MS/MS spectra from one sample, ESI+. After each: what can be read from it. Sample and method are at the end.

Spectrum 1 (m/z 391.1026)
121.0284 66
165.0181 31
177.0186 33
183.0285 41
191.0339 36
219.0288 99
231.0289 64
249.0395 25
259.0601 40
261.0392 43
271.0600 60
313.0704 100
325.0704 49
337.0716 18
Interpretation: Ion formula C19H19O9+; adduct and structure open. It comes off at 36 s.
Annotated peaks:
121.0284 = C7H5O2+
165.0181 = C8H5O4+
177.0186 = C9H5O4+
183.0285 = C8H7O5+
191.0339 = C10H7O4+
219.0288 = C11H7O5+
231.0289 = C12H7O5+
249.0395 = C12H9O6+
259.0601 = C14H11O5+
261.0392 = C13H9O6+
271.0600 = C15H11O5+
313.0704 = C17H13O6+ loss of C2H6O3
325.0704 = C18H13O6+ loss of CH6O3
337.0716 = C19H13O6+ loss of 3 H2O

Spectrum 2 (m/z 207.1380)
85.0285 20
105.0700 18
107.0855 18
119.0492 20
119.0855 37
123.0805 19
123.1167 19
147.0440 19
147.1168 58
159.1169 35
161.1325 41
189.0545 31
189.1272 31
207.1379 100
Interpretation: Ion formula C13H19O2+; adduct and structure open. It comes off at 37 s.
Annotated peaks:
85.0285 = C4H5O2+
105.0700 = C8H9+
107.0855 = C8H11+
119.0492 = C8H7O+ loss of C5H12O
119.0855 = C9H11+ loss of C4H8O2
123.0805 = C8H11O+ loss of C5H8O
123.1167 = C9H15+ loss of C4H4O2
147.1168 = C11H15+ loss of C2H4O2
159.1169 = C12H15+ loss of CH4O2
161.1325 = C12H17+ loss of CH2O2
189.1272 = C13H17O+ loss of H2O
207.1379 = C13H19O2+ precursor

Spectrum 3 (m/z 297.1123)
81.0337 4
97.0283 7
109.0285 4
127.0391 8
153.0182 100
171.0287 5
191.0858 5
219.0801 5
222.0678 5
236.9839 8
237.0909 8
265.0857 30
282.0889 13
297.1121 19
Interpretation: Ion formula C18H17O4+; adduct and structure open. It comes off at 39 s.
Annotated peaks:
97.0283 = C5H5O2+
109.0285 = C6H5O2+
127.0391 = C6H7O3+
153.0182 = C7H5O4+
191.0858 = C15H11+
219.0801 = C16H11O+ loss of C2H6O3
237.0909 = C16H13O2+ loss of C2H4O2
265.0857 = C17H13O3+ loss of CH4O
282.0889 = C17H14O4+•
297.1121 = C18H17O4+ precursor

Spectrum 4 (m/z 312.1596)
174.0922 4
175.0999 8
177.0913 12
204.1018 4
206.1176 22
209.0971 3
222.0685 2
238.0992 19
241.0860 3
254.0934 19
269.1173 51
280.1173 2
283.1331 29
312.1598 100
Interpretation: Ion formula C19H22NO3+; adduct and structure open. It comes off at 40 s.
Annotated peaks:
174.0922 = C11H12NO+
175.0999 = C11H13NO+•
177.0913 = C11H13O2+
204.1018 = C12H14NO2+
206.1176 = C12H16NO2+
238.0992 = C16H14O2+•
241.0860 = C15H13O3+ loss of C4H9N
254.0934 = C16H14O3+•
269.1173 = C17H17O3+ loss of C2H5N
283.1331 = C18H19O3+ loss of CH3N
312.1598 = C19H22NO3+ precursor

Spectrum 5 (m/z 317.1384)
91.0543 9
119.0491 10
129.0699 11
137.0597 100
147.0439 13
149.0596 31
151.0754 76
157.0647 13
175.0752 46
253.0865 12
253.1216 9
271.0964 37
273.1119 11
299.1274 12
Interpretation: Ion C18H21O5+, likely [M+H]+ of C18H20O5; structure open. It comes off at 40 s.
Annotated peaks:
91.0543 = C7H7+
119.0491 = C8H7O+
129.0699 = C10H9+
137.0597 = C8H9O2+
147.0439 = C9H7O2+
149.0596 = C9H9O2+
151.0754 = C9H11O2+
157.0647 = C11H9O+
175.0752 = C11H11O2+
253.0865 = C16H13O3+ loss of C2H8O2
253.1216 = C17H17O2+ loss of CH2O2 + H2O
271.0964 = C16H15O4+ loss of C2H6O
273.1119 = C16H17O4+ loss of C2H4O
299.1274 = C18H19O4+ loss of H2O

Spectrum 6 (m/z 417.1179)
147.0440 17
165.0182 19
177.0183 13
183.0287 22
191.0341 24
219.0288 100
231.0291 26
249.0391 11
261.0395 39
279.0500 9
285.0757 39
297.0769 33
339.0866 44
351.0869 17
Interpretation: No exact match. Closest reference: 1,5-anhydro-1-[2,4,6-trihydroxy-3-(4-hydroxybenzoyl)phenyl]-d-glucitol, O=C(c1ccc(O)cc1)c1c(O)cc(O)c(C2OC(CO)C(O)C(O)C2O)c1O ([M+H-H2O]+ 391.1024), shifted by +26.0157 (+C2H2). (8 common, 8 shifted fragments) That gives C21H21O9+. Most simply C2H2 more (two carbons and a double bond), position undetermined. The scaffold is a hypothesis. It comes off at 43 s.
Annotated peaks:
147.0440 = C9H7O2+
165.0182 = C8H5O4+
177.0183 = C9H5O4+
191.0341 = C10H7O4+
219.0288 = C11H7O5+
231.0291 = C12H7O5+
261.0395 = C13H9O6+
285.0757 = C16H13O5+
339.0866 = C19H15O6+ loss of C2H6O3
351.0869 = C20H15O6+ loss of CH6O3

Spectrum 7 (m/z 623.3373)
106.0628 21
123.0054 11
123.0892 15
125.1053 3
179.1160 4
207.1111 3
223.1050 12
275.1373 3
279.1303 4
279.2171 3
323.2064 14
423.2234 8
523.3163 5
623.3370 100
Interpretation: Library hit: deferrioxamine E; C27H48N6O9; [M+Na]+; C1CCCNC(=O)CCC(=O)N(O)CCCCCNC(=O)CCC(=O)N(O)CCCCCNC(=O)CCC(=O)N(O)C1. Regioisomers cannot be ruled out by MS2. It comes off at 48 s.
Annotated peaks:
106.0628 = C5H9NNa+
123.0054 = C4H4NaO3+
123.0892 = C5H12N2Na+
125.1053 = C5H14N2Na+
179.1160 = C8H16N2NaO+
207.1111 = C9H16N2NaO2+
223.1050 = C9H16N2NaO3+
275.1373 = C13H20N2NaO3+
279.1303 = C9H19N4O6+
423.2234 = C20H31N4O6+
623.3370 = C27H48N6NaO9+ precursor

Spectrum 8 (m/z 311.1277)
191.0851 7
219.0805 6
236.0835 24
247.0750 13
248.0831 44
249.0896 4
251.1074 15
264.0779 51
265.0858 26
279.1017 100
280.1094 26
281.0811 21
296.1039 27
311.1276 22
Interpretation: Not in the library, but it fragments like Terphenyllin (COc1cc(-c2ccc(O)cc2)c(OC)c(O)c1-c1ccc(O)cc1) offset by -27.9949 = -CO. (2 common, 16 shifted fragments) Formula C19H18O4, [M+H]+. Treat the relationship as a lead only. It comes off at 51 s.
Annotated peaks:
191.0851 = C15H11+
219.0805 = C16H11O+ loss of C3H8O3
236.0835 = C16H12O2+•
247.0750 = C17H11O2+ loss of C2H8O2
248.0831 = C17H12O2+•
251.1074 = C17H15O2+ loss of C2H4O2
264.0779 = C17H12O3+•
265.0858 = C17H13O3+ loss of C2H6O
279.1017 = C18H15O3+ loss of CH4O
280.1094 = C18H16O3+•
281.0811 = C17H13O4+ loss of C2H6
296.1039 = C18H16O4+•
311.1276 = C19H19O4+ precursor

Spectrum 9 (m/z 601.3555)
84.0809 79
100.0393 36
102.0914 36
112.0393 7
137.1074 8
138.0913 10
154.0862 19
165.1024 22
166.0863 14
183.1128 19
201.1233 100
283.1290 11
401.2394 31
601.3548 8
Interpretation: [M+H]+, C27H48N6O9, O=C1CCC(=O)N(O)CCCCCNC(=O)CCC(=O)N(O)CCCCCNC(=O)CCC(=O)N(O)CCCCCN1, deferrioxamine E [level 2] Stereochemistry is not determined. It comes off at 51 s.
Annotated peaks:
84.0809 = C5H10N+
100.0393 = C4H6NO2+
102.0914 = C5H12NO+
112.0393 = C5H6NO2+
137.1074 = C8H13N2+
138.0913 = C8H12NO+
154.0862 = C8H12NO2+
165.1024 = C9H13N2O+
166.0863 = C9H12NO2+
183.1128 = C9H15N2O2+
201.1233 = C9H17N2O3+
283.1290 = C13H19N2O5+
401.2394 = C18H33N4O6+
601.3548 = C27H49N6O9+ precursor

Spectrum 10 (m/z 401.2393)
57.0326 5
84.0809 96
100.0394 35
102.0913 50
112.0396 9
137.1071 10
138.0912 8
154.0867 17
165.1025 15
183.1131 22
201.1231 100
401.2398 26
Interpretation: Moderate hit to Bisucaberin, O=C1CCC(=O)N(O)CCCCCNC(=O)CCC(=O)N(O)CCCCCN1; C18H32N4O6 as [M+H]+. The formula is firmer than the structure. Co-elutes with scan 9, which gives this ion as a fragment: possibly formed in the source. It comes off at 52 s.
Annotated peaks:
84.0809 = C5H10N+
100.0394 = C4H6NO2+
102.0913 = C5H12NO+
112.0396 = C5H6NO2+
137.1071 = C8H13N2+
138.0912 = C8H12NO+
154.0867 = C8H12NO2+
165.1025 = C9H13N2O+
183.1131 = C9H15N2O2+
201.1231 = C9H17N2O3+
401.2398 = C18H33N4O6+ precursor

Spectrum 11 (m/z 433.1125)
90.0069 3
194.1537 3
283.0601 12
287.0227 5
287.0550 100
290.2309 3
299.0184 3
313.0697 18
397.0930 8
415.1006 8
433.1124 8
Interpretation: Ion formula C21H21O10+; adduct and structure open. It comes off at 53 s.
Annotated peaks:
283.0601 = C16H11O5+
287.0550 = C15H11O6+
313.0697 = C17H13O6+
397.0930 = C21H17O8+ loss of 2 H2O
433.1124 = C21H21O10+ precursor

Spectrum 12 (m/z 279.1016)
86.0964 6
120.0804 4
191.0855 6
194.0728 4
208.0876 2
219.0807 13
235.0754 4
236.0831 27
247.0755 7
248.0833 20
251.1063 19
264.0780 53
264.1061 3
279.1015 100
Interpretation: The ion is best explained as C18H15O3+. It comes off at 56 s.
Annotated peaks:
191.0855 = C15H11+ loss of C3H4O3
219.0807 = C16H11O+ loss of C2H4O2
235.0754 = C16H11O2+ loss of C2H4O
236.0831 = C16H12O2+•
247.0755 = C17H11O2+ loss of CH4O
248.0833 = C17H12O2+•
251.1063 = C17H15O2+ loss of CO
264.0780 = C17H12O3+•
279.1015 = C18H15O3+ precursor

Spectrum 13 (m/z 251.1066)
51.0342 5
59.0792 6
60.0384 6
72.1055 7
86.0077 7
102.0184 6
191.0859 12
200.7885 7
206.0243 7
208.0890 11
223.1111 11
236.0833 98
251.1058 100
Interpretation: Ion formula C17H15O2+; adduct and structure open. It comes off at 58 s.
Annotated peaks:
191.0859 = C15H11+ loss of C2H4O2
208.0890 = C15H12O+•
223.1111 = C16H15O+ loss of CO
236.0833 = C16H12O2+•
251.1058 = C17H15O2+ precursor
Ranked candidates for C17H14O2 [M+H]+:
8% 9-methoxy-5,6-dihydronaphtho[1,2-b][1]benzofuran, COc1ccc2c3c(oc2c1)-c1ccccc1CC3
4% 3-methoxy-5,6-dihydronaphtho[1,2-b][1]benzofuran, COc1ccc2c(c1)CCc1c-2oc2ccccc12
4% 3-methyl-9,10-dihydrobenzo[b]oxanthrene, Cc1ccc2c(c1)Oc1cc3c(cc1O2)CCC=C3
84% other

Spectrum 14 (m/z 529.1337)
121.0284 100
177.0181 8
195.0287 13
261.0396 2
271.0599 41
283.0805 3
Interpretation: Level 2: 3-[2-O-(4-Hydroxybenzoyl)-beta-D-glucopyranosyl]-2,4,4',6-tetrahydroxybenzophenone | C26H24O12 | [M+H]+ | O=C(OC1C(c2c(O)cc(O)c(C(=O)c3ccc(O)cc3)c2O)OC(CO)C(O)C1O)c1ccc(O)cc1 A positional isomer or stereoisomer could give the same spectrum. It comes off at 59 s.
Annotated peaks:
121.0284 = C7H5O2+ from *C(=O)c1ccc(O)cc1
177.0181 = C9H5O4+
195.0287 = C9H7O5+
261.0396 = C13H9O6+
271.0599 = C15H11O5+
283.0805 = C13H15O7+ from *C1OC(CO)C(O)C(O)C1OC(=O)c1ccc(O)cc1

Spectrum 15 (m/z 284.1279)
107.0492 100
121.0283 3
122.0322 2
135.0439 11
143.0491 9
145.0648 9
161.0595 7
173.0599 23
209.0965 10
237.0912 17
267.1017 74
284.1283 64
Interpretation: Ion formula C17H18NO3+; adduct and structure open. Likely class: Isoquinolines and derivatives. It comes off at 68 s.
Annotated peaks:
107.0492 = C7H7O+
135.0439 = C8H7O2+
143.0491 = C10H7O+
145.0648 = C10H9O+
161.0595 = C10H9O2+
173.0599 = C11H9O2+
209.0965 = C15H13O+ loss of C2H5NO2
237.0912 = C16H13O2+ loss of CH5NO
267.1017 = C17H15O3+ loss of NH3
284.1283 = C17H18NO3+ precursor

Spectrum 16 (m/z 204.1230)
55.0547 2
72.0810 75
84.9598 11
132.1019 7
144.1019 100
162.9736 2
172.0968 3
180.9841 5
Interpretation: Ion formula C9H18NO4+; adduct and structure open. Likely class: Carboxylic acids and derivatives. It comes off at 71 s.
Annotated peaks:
72.0810 = C4H10N+
132.1019 = C6H14NO2+ loss of C3H4O2
144.1019 = C7H14NO2+ loss of C2H4O2

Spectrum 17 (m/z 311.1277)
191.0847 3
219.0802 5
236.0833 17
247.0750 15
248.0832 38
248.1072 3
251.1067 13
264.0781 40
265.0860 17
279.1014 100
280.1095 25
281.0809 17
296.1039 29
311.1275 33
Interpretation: Level 3: related to the [M+H]+ ion of Terphenyllin, COc1cc(-c2ccc(O)cc2)c(OC)c(O)c1-c1ccc(O)cc1, with -CO (-27.9949 Da). 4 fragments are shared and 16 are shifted. So [M+H]+ of C19H18O4. Treat the relationship as a lead only. It comes off at 72 s.
Annotated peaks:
191.0847 = C15H11+
219.0802 = C16H11O+ loss of C3H8O3
236.0833 = C16H12O2+•
247.0750 = C17H11O2+ loss of C2H8O2
248.0832 = C17H12O2+•
251.1067 = C17H15O2+ loss of C2H4O2
264.0781 = C17H12O3+•
265.0860 = C17H13O3+ loss of C2H6O
279.1014 = C18H15O3+ loss of CH4O
280.1095 = C18H16O3+•
281.0809 = C17H13O4+ loss of C2H6
296.1039 = C18H16O4+•
311.1275 = C19H19O4+ precursor

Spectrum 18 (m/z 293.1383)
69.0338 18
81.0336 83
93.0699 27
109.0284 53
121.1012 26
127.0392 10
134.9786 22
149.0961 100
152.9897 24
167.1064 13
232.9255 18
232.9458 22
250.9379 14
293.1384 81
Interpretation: Ion formula C16H21O5+; adduct and structure open. It comes off at 84 s.
Annotated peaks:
69.0338 = C4H5O+
81.0336 = C5H5O+
93.0699 = C7H9+
109.0284 = C6H5O2+
121.1012 = C9H13+
127.0392 = C6H7O3+
149.0961 = C10H13O+
167.1064 = C10H15O2+
293.1384 = C16H21O5+ precursor

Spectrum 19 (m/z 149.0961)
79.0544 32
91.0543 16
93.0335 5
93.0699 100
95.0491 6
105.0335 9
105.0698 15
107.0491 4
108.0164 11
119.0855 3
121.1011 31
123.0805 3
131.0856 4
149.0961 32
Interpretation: Ion formula C10H13O+; adduct and structure open. May be an in-source fragment of scan 18. It comes off at 85 s.
Annotated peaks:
79.0544 = C6H7+ loss of C4H6O
91.0543 = C7H7+ loss of C3H6O
93.0335 = C6H5O+ loss of C4H8
93.0699 = C7H9+ loss of C3H4O
95.0491 = C6H7O+ loss of C4H6
105.0335 = C7H5O+ loss of C3H8
105.0698 = C8H9+ loss of C2H4O
107.0491 = C7H7O+ loss of C3H6
121.1011 = C9H13+ loss of CO
149.0961 = C10H13O+ precursor

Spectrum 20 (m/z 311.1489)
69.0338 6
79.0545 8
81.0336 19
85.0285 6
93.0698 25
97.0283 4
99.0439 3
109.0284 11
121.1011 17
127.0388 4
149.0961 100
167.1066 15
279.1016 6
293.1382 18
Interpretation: Ion formula C16H23O6+; adduct and structure open. It comes off at 85 s.
Annotated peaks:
69.0338 = C4H5O+
79.0545 = C6H7+
81.0336 = C5H5O+
85.0285 = C4H5O2+
93.0698 = C7H9+
109.0284 = C6H5O2+
121.1011 = C9H13+
149.0961 = C10H13O+
167.1066 = C10H15O2+
293.1382 = C16H21O5+ loss of H2O
Ranked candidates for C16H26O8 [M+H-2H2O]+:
9% CC(C)(O)C1CC=C(C(=O)OCC(O)C(O)C(O)C(O)C=O)CC1
5% Eucalmaidin a, CC(C)(O)C1CC=C(C(=O)OCC2OC(O)C(O)C(O)C2O)CC1
86% other

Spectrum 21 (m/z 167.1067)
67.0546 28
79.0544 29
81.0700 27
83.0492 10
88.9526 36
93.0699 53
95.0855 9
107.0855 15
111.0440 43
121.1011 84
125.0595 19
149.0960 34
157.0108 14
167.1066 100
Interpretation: Ion formula C10H15O2+; adduct and structure open. Possibly an in-source product of scan 20. It comes off at 86 s.
Annotated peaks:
67.0546 = C5H7+
79.0544 = C6H7+ loss of C4H8O2
81.0700 = C6H9+ loss of C4H6O2
83.0492 = C5H7O+ loss of C5H8O
93.0699 = C7H9+ loss of C3H6O2
95.0855 = C7H11+ loss of C3H4O2
107.0855 = C8H11+ loss of C2H4O2
111.0440 = C6H7O2+ loss of C4H8
121.1011 = C9H13+ loss of CH2O2
125.0595 = C7H9O2+ loss of C3H6
149.0960 = C10H13O+ loss of H2O
167.1066 = C10H15O2+ precursor

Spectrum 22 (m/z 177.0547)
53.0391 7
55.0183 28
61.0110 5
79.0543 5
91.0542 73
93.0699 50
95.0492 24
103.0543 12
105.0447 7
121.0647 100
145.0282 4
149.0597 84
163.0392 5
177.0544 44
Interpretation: Ion formula C10H9O3+; adduct and structure open. It comes off at 97 s.
Annotated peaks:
53.0391 = C4H5+
55.0183 = C3H3O+
79.0543 = C6H7+ loss of C4H2O3
91.0542 = C7H7+ loss of C3H2O3
93.0699 = C7H9+ loss of C3O3
95.0492 = C6H7O+ loss of C4H2O2
103.0543 = C8H7+ loss of C2H2O3
121.0647 = C8H9O+ loss of C2O2
145.0282 = C9H5O2+ loss of CH4O
149.0597 = C9H9O2+ loss of CO
163.0392 = C9H7O3+ loss of CH2
177.0544 = C10H9O3+ precursor

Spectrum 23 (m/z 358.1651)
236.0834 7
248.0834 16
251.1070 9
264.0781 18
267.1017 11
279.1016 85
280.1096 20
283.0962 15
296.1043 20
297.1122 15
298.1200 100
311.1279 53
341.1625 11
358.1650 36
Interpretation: Ion formula C20H24NO5+; adduct and structure open. Likely class: Aporphines. It comes off at 98 s.
Annotated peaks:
248.0834 = C17H12O2+•
251.1070 = C17H15O2+
264.0781 = C17H12O3+•
267.1017 = C17H15O3+ loss of C3H9NO2
279.1016 = C18H15O3+ loss of C2H9NO2
280.1096 = C18H16O3+•
283.0962 = C17H15O4+ loss of C3H9NO
296.1043 = C18H16O4+•
297.1122 = C18H17O4+ loss of C2H7NO
298.1200 = C18H18O4+•
311.1279 = C19H19O4+ loss of CH5NO
341.1625 = C20H23NO4+•
358.1650 = C20H24NO5+ precursor

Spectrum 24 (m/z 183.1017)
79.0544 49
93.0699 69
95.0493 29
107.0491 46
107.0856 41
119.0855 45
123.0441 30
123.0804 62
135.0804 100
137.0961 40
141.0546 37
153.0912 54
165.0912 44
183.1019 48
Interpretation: Ion C10H15O3+, likely [M+H]+ of C10H14O3; structure open. It comes off at 99 s.
Annotated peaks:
79.0544 = C6H7+
93.0699 = C7H9+ loss of C3H6O3
95.0493 = C6H7O+ loss of C4H8O2
107.0491 = C7H7O+ loss of C3H8O2
107.0856 = C8H11+ loss of C2H4O3
119.0855 = C9H11+ loss of CH2O2 + H2O
123.0441 = C7H7O2+ loss of C3H8O
123.0804 = C8H11O+ loss of C2H4O2
135.0804 = C9H11O+ loss of CH4O2
137.0961 = C9H13O+ loss of CH2O2
141.0546 = C7H9O3+ loss of C3H6
153.0912 = C9H13O2+ loss of CH2O
165.0912 = C10H13O2+ loss of H2O
183.1019 = C10H15O3+ precursor

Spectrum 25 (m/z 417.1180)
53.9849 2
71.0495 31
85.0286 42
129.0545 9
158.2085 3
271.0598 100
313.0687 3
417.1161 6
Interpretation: Ion formula C21H21O9+; adduct and structure open. It comes off at 108 s.
Annotated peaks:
71.0495 = C4H7O+
85.0286 = C4H5O2+
129.0545 = C6H9O3+
271.0598 = C15H11O5+
417.1161 = C21H21O9+ precursor

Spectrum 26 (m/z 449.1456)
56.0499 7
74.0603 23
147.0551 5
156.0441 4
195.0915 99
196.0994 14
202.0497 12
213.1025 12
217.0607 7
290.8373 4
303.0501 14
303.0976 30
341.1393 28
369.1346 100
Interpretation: Ion C23H21N4O6+, likely [M+H]+ of C23H20N4O6; structure open. It comes off at 114 s.
Annotated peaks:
56.0499 = C3H6N+
74.0603 = C3H8NO+
147.0551 = C8H7N2O+
156.0441 = C10H6NO+
195.0915 = C13H11N2+
196.0994 = C13H12N2+•
202.0497 = C11H8NO3+
213.1025 = C13H13N2O+
217.0607 = C11H9N2O3+
303.0976 = C15H15N2O5+

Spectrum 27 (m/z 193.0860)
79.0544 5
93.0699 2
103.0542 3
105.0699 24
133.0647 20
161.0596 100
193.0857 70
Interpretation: Ion formula C11H13O3+; adduct and structure open. It comes off at 128 s.
Annotated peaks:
79.0544 = C6H7+
105.0699 = C8H9+ loss of C3H4O3
133.0647 = C9H9O+ loss of C2H4O2
161.0596 = C10H9O2+ loss of CH4O
193.0857 = C11H13O3+ precursor

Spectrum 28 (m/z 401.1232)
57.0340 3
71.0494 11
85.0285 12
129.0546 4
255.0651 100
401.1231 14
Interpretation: Ion C21H21O8+, likely [M+H]+ of C21H20O8; structure open. It comes off at 136 s.
Annotated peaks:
71.0494 = C4H7O+
85.0285 = C4H5O2+
255.0651 = C15H11O4+
401.1231 = C21H21O8+ precursor
Ranked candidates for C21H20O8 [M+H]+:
11% CC1OC(Oc2cc(O)cc3oc(-c4ccccc4)cc(=O)c23)C(O)C(O)C1O
89% other

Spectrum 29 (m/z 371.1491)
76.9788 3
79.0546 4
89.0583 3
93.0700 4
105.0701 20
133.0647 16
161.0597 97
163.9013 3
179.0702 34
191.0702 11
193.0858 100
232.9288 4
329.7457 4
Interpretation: Best ion formula, uncertain: C21H23O6+. It comes off at 137 s.
Annotated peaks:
79.0546 = C6H7+
93.0700 = C7H9+
105.0701 = C8H9+
133.0647 = C9H9O+
161.0597 = C10H9O2+
179.0702 = C10H11O3+
191.0702 = C11H11O3+
193.0858 = C11H13O3+

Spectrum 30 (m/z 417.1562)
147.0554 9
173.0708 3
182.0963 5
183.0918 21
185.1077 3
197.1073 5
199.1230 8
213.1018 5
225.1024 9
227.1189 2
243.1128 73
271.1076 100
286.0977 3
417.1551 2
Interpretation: Ion formula C23H21N4O4+; adduct and structure open. Likely class: Diazanaphthalenes. It comes off at 149 s.
Annotated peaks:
147.0554 = C8H7N2O+
182.0963 = C13H12N+
183.0918 = C12H11N2+
197.1073 = C13H13N2+
199.1230 = C13H15N2+
213.1018 = C13H13N2O+
225.1024 = C14H13N2O+
243.1128 = C14H15N2O2+
271.1076 = C15H15N2O3+
417.1551 = C23H21N4O4+ precursor
Ranked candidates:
30% Tryptoquivaline Q, CC1(C)NC2N(C1=O)c1ccccc1C2(O)CC(C(=O)O)n1cnc2ccccc2c1=O as [M+H-H2O]+
16% Tryptoquivaline U, CC1(C)NC2N(C1=O)c1ccccc1C21CC(n2cnc3ccccc3c2=O)C(=O)O1 as [M+H]+
54% other

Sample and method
Acquired on: Q Exactive
Preparation in this study: Natural product library plates analysed by LC-MS/MS, Q Exactive, positive ionisation mode.
Material: natural product library plate
Method: Q Exactive, positive mode
Title: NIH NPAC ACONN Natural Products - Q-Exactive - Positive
